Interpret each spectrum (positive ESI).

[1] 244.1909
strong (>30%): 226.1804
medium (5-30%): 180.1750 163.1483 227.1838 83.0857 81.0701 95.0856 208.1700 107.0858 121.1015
Ion C13H26NO3+, likely [M+H]+ of C13H25NO3; structure open. Estimated probability 0.98. Retention time: 285 s.
Chance of each structure for C13H25NO3 [M+H]+: 13-amino-13-oxotridecanoic acid, NC(=O)CCCCCCCCCCCC(=O)O (in silico): 0.21; none of these: 0.79
Peak formulas, by exact mass: 81.0701 C6H9+; 83.0857 C6H11+; 95.0856 C7H11+; 107.0858 C8H11+; 121.1015 C9H13+; 163.1483 C12H19+ (loss of CH7NO3); 180.1750 C12H22N+ (loss of CH2O2 + H2O); 208.1700 C13H22NO+ (loss of 2 H2O); 226.1804 C13H24NO2+ (loss of H2O)

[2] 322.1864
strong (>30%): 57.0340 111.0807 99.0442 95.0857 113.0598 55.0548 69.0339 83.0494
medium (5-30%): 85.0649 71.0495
Ion C14H28NO7+, likely [M+NH4]+ of C14H24O7; structure open. Estimated probability 0.95. Retention time: 295 s.
Chance of each structure for C14H24O7 [M+NH4]+: OCC(COCC1CO1)(COCC1CO1)COCC1CO1: 0.07; 1,2,4-tris(oxiran-2-ylmethoxy)pentan-3-ol, CC(OCC1CO1)C(O)C(COCC1CO1)OCC1CO1: 0.03; none of these: 0.90
Peak formulas, by exact mass: 55.0548 C4H7+; 57.0340 C3H5O+; 69.0339 C4H5O+; 71.0495 C4H7O+; 83.0494 C5H7O+; 85.0649 C5H9O+; 95.0857 C7H11+; 99.0442 C5H7O2+; 111.0807 C7H11O+; 113.0598 C6H9O2+

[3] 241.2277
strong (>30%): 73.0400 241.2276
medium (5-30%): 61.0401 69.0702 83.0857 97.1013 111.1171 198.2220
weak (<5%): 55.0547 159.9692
Ion C14H29N2O+, likely [M+H]+ of C14H28N2O; structure open. Estimated probability 0.90. Retention time: 297 s.
Chance of each structure for C14H28N2O [M+H]+: 4-undecylimidazolidin-2-one, CCCCCCCCCCCC1CNC(=O)N1: 0.08; 5,5-dipentyl-1,3-diazinan-2-one, CCCCCC1(CCCCC)CNC(=O)NC1: 0.07; 4,5,6-tri(propan-2-yl)-1,3-diazepan-2-one, CC(C)C1CNC(=O)NC(C(C)C)C1C(C)C: 0.04; CCCCCC1(CCCCC)CCNC(=O)N1 (in silico): 0.03; none of these: 0.78
Peak formulas, by exact mass: 55.0547 C4H7+; 69.0702 C5H9+; 73.0400 C2H5N2O+; 83.0857 C6H11+; 97.1013 C7H13+; 111.1171 C8H15+; 198.2220 C13H28N+ (loss of HNCO); 241.2276 precursor

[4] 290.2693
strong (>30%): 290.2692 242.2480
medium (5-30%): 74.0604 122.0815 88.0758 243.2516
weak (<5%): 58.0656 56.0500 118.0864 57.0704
Ion C16H36NO3+, likely [M+H]+ of C16H35NO3; structure open. Likely class: Organonitrogen compounds. Estimated probability 0.90. Retention time: 299 s.
Chance of each structure for C16H35NO3 [M+H]+: N,N-bis(2-hydroxyethyl)dodecan-1-amine oxide, CCCCCCCCCCCC[N+]([O-])(CCO)CCO: 0.49; none of these: 0.51
Peak formulas, by exact mass: 56.0500 C3H6N+; 57.0704 C4H9+; 58.0656 C3H8N+; 74.0604 C3H8NO+; 88.0758 C4H10NO+; 118.0864 C5H12NO2+; 122.0815 C4H12NO3+; 242.2480 C15H32NO+ (loss of CH4O2); 290.2692 precursor

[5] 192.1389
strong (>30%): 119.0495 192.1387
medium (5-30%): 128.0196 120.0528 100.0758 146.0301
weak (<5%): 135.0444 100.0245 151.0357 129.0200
Composition C12H18NO+; not identified further. Likely class: Benzene and substituted derivatives. Estimated probability 1.00. Retention time: 303 s.
Peak formulas, by exact mass: 100.0758 C5H10NO+ (loss of C7H8); 119.0495 C8H7O+ (loss of C4H11N); 192.1387 precursor

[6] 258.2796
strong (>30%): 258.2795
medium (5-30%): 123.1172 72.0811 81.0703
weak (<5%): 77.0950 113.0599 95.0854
Composition C16H36NO+; not identified further. Estimated probability 0.95. Retention time: 310 s.
Peak formulas, by exact mass: 72.0811 C4H10N+; 81.0703 C6H9+; 95.0854 C7H11+; 123.1172 C9H15+; 258.2795 precursor

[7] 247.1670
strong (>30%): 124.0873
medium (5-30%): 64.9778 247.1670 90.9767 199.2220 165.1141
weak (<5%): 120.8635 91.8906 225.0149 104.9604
Composition C12H19N6+; not identified further. Estimated probability 0.92. Retention time: 311 s.
Peak formulas, by exact mass: 124.0873 C6H10N3+; 165.1141 C8H13N4+ (loss of C4H6N2); 247.1670 precursor

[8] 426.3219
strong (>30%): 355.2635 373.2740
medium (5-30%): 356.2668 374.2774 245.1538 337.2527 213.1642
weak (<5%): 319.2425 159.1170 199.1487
Neutral formula C24H40O5 ([M+NH4]+); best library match cholic acid, SMILES C1CC2(C)C(CC1O)CC(O)C1C2CC(O)C2(C)C(C(C)CCC(=O)O)CCC12. Stereochemistry is not determined. Compound class: Lipids and lipid-like molecules / Steroids and steroid derivatives. Retention time: 315 s.
Peak formulas, by exact mass: 159.1170 C12H15+; 199.1487 C15H19+; 213.1642 C16H21+; 337.2527 C24H33O+ (loss of H11NO4); 355.2635 C24H35O2+ (loss of H9NO3); 373.2740 C24H37O3+ (loss of 2 H2O + NH3)

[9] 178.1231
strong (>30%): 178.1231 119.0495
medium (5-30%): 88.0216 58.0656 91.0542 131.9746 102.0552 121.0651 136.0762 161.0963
Composition C11H16NO+; not identified further. Estimated probability 0.99. Retention time: 315 s.
Chance of each structure for C11H16NO [M]+: (2-formylphenyl)methyl-trimethylazanium, C[N+](C)(C)Cc1ccccc1C=O: 0.19; [(E)-2-(4-hydroxyphenyl)ethenyl]-trimethylazanium, C[N+](C)(C)C=Cc1ccc(O)cc1: 0.09; (3-formylphenyl)methyl-trimethylazanium, C[N+](C)(C)Cc1cccc(C=O)c1: 0.05; trimethyl(phenacyl)azanium, C[N+](C)(C)CC(=O)c1ccccc1: 0.04; none of these: 0.63
Peak formulas, by exact mass: 58.0656 C3H8N+; 91.0542 C7H7+ (loss of C4H9NO); 119.0495 C8H7O+ (loss of C3H9N); 121.0651 C8H9O+ (loss of C3H7N); 136.0762 C8H10NO+ (loss of C3H6); 161.0963 C11H13O+ (loss of NH3); 178.1231 precursor

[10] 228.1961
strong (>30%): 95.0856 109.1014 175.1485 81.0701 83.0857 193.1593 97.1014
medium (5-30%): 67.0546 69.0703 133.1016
Composition C13H26NO2+; not identified further. Likely class: Fatty Acyls. Estimated probability 1.00. Retention time: 316 s.
Peak formulas, by exact mass: 67.0546 C5H7+; 69.0703 C5H9+; 81.0701 C6H9+; 83.0857 C6H11+; 95.0856 C7H11+; 97.1014 C7H13+; 109.1014 C8H13+; 133.1016 C10H13+ (loss of C3H13NO2); 175.1485 C13H19+ (loss of 2 H2O + NH3); 193.1593 C13H21O+ (loss of H2O + NH3)

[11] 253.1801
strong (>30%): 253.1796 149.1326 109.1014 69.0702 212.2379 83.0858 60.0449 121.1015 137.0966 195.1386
Composition C15H25O3+; not identified further. Estimated probability 0.97. Retention time: 319 s.
Peak formulas, by exact mass: 69.0702 C5H9+; 83.0858 C6H11+; 109.1014 C8H13+; 121.1015 C9H13+; 137.0966 C9H13O+; 149.1326 C11H17+; 195.1386 C12H19O2+ (loss of C3H6O); 253.1796 precursor

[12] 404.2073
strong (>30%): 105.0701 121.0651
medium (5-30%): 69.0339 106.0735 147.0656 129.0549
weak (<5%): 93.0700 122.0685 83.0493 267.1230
Ion C22H30NO6+, likely [M+NH4]+ of C22H26O6; structure open. Estimated probability 0.98. Retention time: 324 s.
Chance of each structure for C22H26O6 [M+NH4]+: Cc1ccc(C2OC3COC(c4ccc(C)cc4)OC3C(C(O)CO)O2)cc1: 0.47; Cc1ccc(C2OCC(C(O)C(O)C3COC(c4ccc(C)cc4)O3)O2)cc1: 0.09; Cc1ccccc1C1OC2COC(c3ccccc3C)OC2C(C(O)CO)O1: 0.04; Cc1ccc(C2OCC(C3OC(c4ccc(C)cc4)OC3C(O)CO)O2)cc1: 0.03; none of these: 0.37
Peak formulas, by exact mass: 69.0339 C4H5O+; 93.0700 C7H9+; 105.0701 C8H9+; 121.0651 C8H9O+; 129.0549 C6H9O3+; 147.0656 C6H11O4+

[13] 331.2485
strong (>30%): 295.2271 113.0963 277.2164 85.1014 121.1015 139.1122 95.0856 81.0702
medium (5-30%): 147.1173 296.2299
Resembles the [M+H]+ spectrum of FA 18:1;O2 (m/z 315.2530); the precursor differs by +O. That gives C18H34O5 ([M+H]+). The link is tentative. Retention time: 325 s.
Peak formulas, by exact mass: 81.0702 C6H9+; 85.1014 C6H13+; 95.0856 C7H11+; 113.0963 C7H13O+; 121.1015 C9H13+; 139.1122 C9H15O+; 147.1173 C11H15+; 277.2164 C18H29O2+ (loss of 3 H2O); 295.2271 C18H31O3+ (loss of 2 H2O)

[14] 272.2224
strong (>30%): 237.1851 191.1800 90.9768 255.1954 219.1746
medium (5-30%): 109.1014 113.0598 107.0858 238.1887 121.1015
Ion C15H30NO3+, likely [M+NH4]+ of C15H26O3; structure open. Estimated probability 0.97. Retention time: 340 s.
Peak formulas, by exact mass: 107.0858 C8H11+; 109.1014 C8H13+; 113.0598 C6H9O2+; 121.1015 C9H13+; 191.1800 C14H23+ (loss of CH7NO3); 219.1746 C15H23O+ (loss of 2 H2O + NH3); 237.1851 C15H25O2+ (loss of H2O + NH3); 255.1954 C15H27O3+ (loss of NH3)

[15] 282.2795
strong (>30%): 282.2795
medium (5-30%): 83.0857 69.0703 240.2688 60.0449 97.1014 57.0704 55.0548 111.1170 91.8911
Composition C18H36NO+; not identified further. Estimated probability 1.00. Retention time: 350 s.
Chance of each structure: N-[(E)-hexadec-2-enyl]acetamide, CCCCCCCCCCCCCC=CCNC(C)=O as [M+H]+: 0.38; N-[(2S,3R)-3-hydroxyhexadecan-2-yl]acetamide, CCCCCCCCCCCCCC(O)C(C)NC(C)=O as [M+H-H2O]+: 0.08; none of these: 0.54
Peak formulas, by exact mass: 55.0548 C4H7+; 57.0704 C4H9+; 60.0449 C2H6NO+; 69.0703 C5H9+; 83.0857 C6H11+; 97.1014 C7H13+; 111.1170 C8H15+; 240.2688 C16H34N+ (loss of C2H2O); 282.2795 precursor

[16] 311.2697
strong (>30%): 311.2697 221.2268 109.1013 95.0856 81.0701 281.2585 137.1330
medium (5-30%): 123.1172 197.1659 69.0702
Composition C18H35N2O2+; not identified further. Estimated probability 0.96. Retention time: 353 s.
Peak formulas, by exact mass: 69.0702 C5H9+; 81.0701 C6H9+; 95.0856 C7H11+; 109.1013 C8H13+; 123.1172 C9H15+; 137.1330 C10H17+; 197.1659 C11H21N2O+; 221.2268 C16H29+ (loss of C2H6N2O2); 281.2585 C17H33N2O+ (loss of CH2O); 311.2697 precursor

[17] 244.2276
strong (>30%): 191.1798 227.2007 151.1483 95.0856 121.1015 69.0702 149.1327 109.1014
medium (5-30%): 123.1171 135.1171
Composition C14H30NO2+; not identified further. Estimated probability 1.00. Retention time: 357 s.
Peak formulas, by exact mass: 69.0702 C5H9+; 95.0856 C7H11+; 109.1014 C8H13+; 121.1015 C9H13+; 123.1171 C9H15+; 149.1327 C11H17+ (loss of C3H13NO2); 151.1483 C11H19+ (loss of C3H11NO2); 191.1798 C14H23+ (loss of 2 H2O + NH3); 227.2007 C14H27O2+ (loss of NH3)

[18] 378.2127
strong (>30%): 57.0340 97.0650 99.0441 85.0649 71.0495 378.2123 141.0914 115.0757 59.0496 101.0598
Composition C17H32NO8+; not identified further. Estimated probability 0.91. Retention time: 367 s.
Chance of each structure for C17H28O8 [M+NH4]+: C(OCC(COCC1CO1)(COCC1CO1)COCC1CO1)C1CO1: 0.23; none of these: 0.77
Peak formulas, by exact mass: 57.0340 C3H5O+; 59.0496 C3H7O+; 71.0495 C4H7O+; 85.0649 C5H9O+; 97.0650 C6H9O+; 99.0441 C5H7O2+; 101.0598 C5H9O2+; 115.0757 C6H11O2+; 141.0914 C8H13O2+; 378.2123 precursor

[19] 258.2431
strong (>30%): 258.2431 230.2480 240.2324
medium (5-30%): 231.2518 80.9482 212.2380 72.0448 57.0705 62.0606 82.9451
Ion C15H32NO2+, likely [M+H]+ of C15H31NO2; structure open. Estimated probability 0.90. Retention time: 388 s.
Chance of each structure for C15H31NO2 [M+H]+: CCCCCCCCCCCCN(C=O)CCO (in silico): 0.20; none of these: 0.80
Peak formulas, by exact mass: 57.0705 C4H9+; 62.0606 C2H8NO+; 72.0448 C3H6NO+; 212.2380 C14H30N+ (loss of CH2O2); 230.2480 C14H32NO+ (loss of CO); 240.2324 C15H30NO+ (loss of H2O); 258.2431 precursor

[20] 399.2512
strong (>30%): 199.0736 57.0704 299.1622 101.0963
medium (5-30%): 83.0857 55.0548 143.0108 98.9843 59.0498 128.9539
[M+H]+ of C18H39O7P: Tri(butoxyethyl)phosphate, CCCCOCCOP(=O)(OCCOCCCC)OCCOCCCC. Estimated probability 0.97. Retention time: 395 s.
Chance of each structure for C18H39O7P [M+H]+: Tri(butoxyethyl)phosphate, CCCCOCCOP(=O)(OCCOCCCC)OCCOCCCC: 0.97; none of these: 0.03
Peak formulas, by exact mass: 55.0548 C4H7+; 57.0704 C4H9+ from *CCCC; 59.0498 C3H7O+; 83.0857 C6H11+; 98.9843 H4O4P+; 101.0963 C6H13O+ from *CCOCCCC; 143.0108 C2H8O5P+; 199.0736 C6H16O5P+; 299.1622 C12H28O6P+ from *OP(=O)(OCCOCCCC)OCCOCCCC

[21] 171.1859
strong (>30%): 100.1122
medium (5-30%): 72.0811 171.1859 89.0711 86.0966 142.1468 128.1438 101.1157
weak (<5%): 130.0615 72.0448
Ion C10H23N2+, likely [M+H]+ of C10H22N2; structure open. Estimated probability 0.90. Retention time: 404 s.
Peak formulas, by exact mass: 72.0811 C4H10N+ (loss of C6H13N); 86.0966 C5H12N+ (loss of C5H11N); 100.1122 C6H14N+ (loss of C4H9N); 128.1438 C8H18N+ (loss of C2H5N); 171.1859 precursor

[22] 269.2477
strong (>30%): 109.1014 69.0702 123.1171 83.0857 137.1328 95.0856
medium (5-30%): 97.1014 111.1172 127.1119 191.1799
Ion C17H33O2+, likely [M+H]+ of C17H32O2; structure open. Estimated probability 0.85. Retention time: 407 s.
Chance of each structure for C17H32O2 [M+H]+: CC(O)CC1C(C)(O)CCC2C(C)(C)CCCC21C: 0.16; none of these: 0.84
Peak formulas, by exact mass: 69.0702 C5H9+; 83.0857 C6H11+; 95.0856 C7H11+; 97.1014 C7H13+; 109.1014 C8H13+; 111.1172 C8H15+; 123.1171 C9H15+; 127.1119 C8H15O+; 137.1328 C10H17+; 191.1799 C14H23+ (loss of C3H10O2)

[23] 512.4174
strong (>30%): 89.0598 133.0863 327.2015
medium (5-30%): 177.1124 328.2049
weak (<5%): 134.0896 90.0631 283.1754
Ion C26H58NO8+, likely [M+NH4]+ of C26H54O8; structure open. Likely class: Organooxygen compounds. Estimated probability 0.96. Retention time: 417 s.
Chance of each structure for C26H54O8 [M+NH4]+: Dodecylheptaglycol, CCCCCCCCCCCCOCCOCCOCCOCCOCCOCCOCCO: 0.30; CCCCCCCCCCC(C)OCCOCCOCCOCCOCCOCCOCCO (in silico): 0.05; none of these: 0.65
Peak formulas, by exact mass: 89.0598 C4H9O2+; 133.0863 C6H13O3+; 177.1124 C8H17O4+; 327.2015 C14H31O8+

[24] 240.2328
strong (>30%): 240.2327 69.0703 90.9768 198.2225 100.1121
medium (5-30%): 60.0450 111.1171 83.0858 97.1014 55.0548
Composition C15H30NO+; not identified further. Estimated probability 1.00. Retention time: 424 s.
Peak formulas, by exact mass: 55.0548 C4H7+; 60.0450 C2H6NO+; 69.0703 C5H9+; 83.0858 C6H11+; 97.1014 C7H13+; 100.1121 C6H14N+; 111.1171 C8H15+; 198.2225 C13H28N+ (loss of C2H2O); 240.2327 precursor

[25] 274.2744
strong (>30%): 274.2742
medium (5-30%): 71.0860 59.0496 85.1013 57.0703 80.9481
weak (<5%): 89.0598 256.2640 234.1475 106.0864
Composition C16H36NO2+; not identified further. Estimated probability 1.00. Retention time: 429 s.
Peak formulas, by exact mass: 57.0703 C4H9+; 59.0496 C3H7O+; 71.0860 C5H11+; 85.1013 C6H13+; 106.0864 C4H12NO2+; 256.2640 C16H34NO+ (loss of H2O); 274.2742 precursor

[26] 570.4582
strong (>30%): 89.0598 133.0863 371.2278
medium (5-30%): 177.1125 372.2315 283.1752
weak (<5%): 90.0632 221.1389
Ion C29H64NO9+, likely [M+NH4]+ of C29H60O9; structure open. Estimated probability 0.96. Retention time: 433 s.
Chance of each structure for C29H60O9 [M+NH4]+: CCCCCCCCCCCC(C)OCCOCCOCCOCCOCCOCCOCCOCCO: 0.26; CCCCCCCCCCCCCOCCOCCOCCOCCOCCOCCOCCOCCO: 0.14; CCCCCCCCCCC(CC)OCCOCCOCCOCCOCCOCCOCCOCCO (in silico): 0.04; CCCCCCC(CCCCCC)OCCOCCOCCOCCOCCOCCOCCOCCO (in silico): 0.03; none of these: 0.53
Peak formulas, by exact mass: 89.0598 C4H9O2+; 133.0863 C6H13O3+; 177.1125 C8H17O4+; 283.1752 C12H27O7+; 371.2278 C16H35O9+

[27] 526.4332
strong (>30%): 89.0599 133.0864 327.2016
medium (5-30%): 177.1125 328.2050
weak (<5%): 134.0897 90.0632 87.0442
Ion C27H60NO8+, likely [M+NH4]+ of C27H56O8; structure open. Likely class: Organooxygen compounds. Estimated probability 0.99. Retention time: 433 s.
Chance of each structure for C27H56O8 [M+NH4]+: CCCCCCCCCCCCCOCCOCCOCCOCCOCCOCCOCCO: 0.19; CCCCCCCCCCCC(C)OCCOCCOCCOCCOCCOCCOCCO (in silico): 0.10; none of these: 0.71
Peak formulas, by exact mass: 327.2016 C14H31O8+

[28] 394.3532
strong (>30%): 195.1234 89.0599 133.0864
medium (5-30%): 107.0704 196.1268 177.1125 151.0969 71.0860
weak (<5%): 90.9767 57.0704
Ion C21H48NO5+, likely [M+NH4]+ of C21H44O5; structure open. Likely class: Organooxygen compounds. Estimated probability 0.98. Retention time: 436 s.
Chance of each structure for C21H44O5 [M+NH4]+: 2-[2-[2-(2-tridecoxyethoxy)ethoxy]ethoxy]ethanol, CCCCCCCCCCCCCOCCOCCOCCOCCO: 0.13; 2-[2-[2-(2-tridecan-7-yloxyethoxy)ethoxy]ethoxy]ethanol, CCCCCCC(CCCCCC)OCCOCCOCCOCCO: 0.06; CCCCCCCCCCCC(C)OCCOCCOCCOCCO (in silico): 0.04; none of these: 0.77
Peak formulas, by exact mass: 71.0860 C5H11+; 107.0704 C4H11O3+; 151.0969 C6H15O4+; 195.1234 C8H19O5+

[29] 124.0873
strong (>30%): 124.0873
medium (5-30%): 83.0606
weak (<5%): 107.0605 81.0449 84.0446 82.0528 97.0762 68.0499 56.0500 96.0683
Composition C6H10N3+; not identified further. Estimated probability 1.00. Retention time: 448 s.
Peak formulas, by exact mass: 56.0500 C3H6N+ (loss of C3H4N2); 68.0499 C4H6N+ (loss of C2H4N2); 81.0449 C4H5N2+ (loss of C2H5N); 83.0606 C4H7N2+ (loss of C2H3N); 97.0762 C5H9N2+ (loss of HCN); 107.0605 C6H7N2+ (loss of NH3); 124.0873 precursor

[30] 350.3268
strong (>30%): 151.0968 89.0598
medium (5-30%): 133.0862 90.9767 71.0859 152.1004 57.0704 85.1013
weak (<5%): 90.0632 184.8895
Ion C19H44NO4+, likely [M+NH4]+ of C19H40O4; structure open. Likely class: Organooxygen compounds. Estimated probability 0.94. Retention time: 448 s.
Chance of each structure for C19H40O4 [M+NH4]+: 2-[2-(2-tridecoxyethoxy)ethoxy]ethanol, CCCCCCCCCCCCCOCCOCCOCCO: 0.50; 2-[2-(2-tridecan-2-yloxyethoxy)ethoxy]ethanol, CCCCCCCCCCCC(C)OCCOCCOCCO: 0.09; none of these: 0.41
Peak formulas, by exact mass: 57.0704 C4H9+; 71.0859 C5H11+; 85.1013 C6H13+; 151.0968 C6H15O4+

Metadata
Organism or sample type: Rattus norvegicus
Acquired on: Q Exactive
Sample metadata: sex: male; time: baseline
Dataset: Nicotine Feeding Response Metabolomics
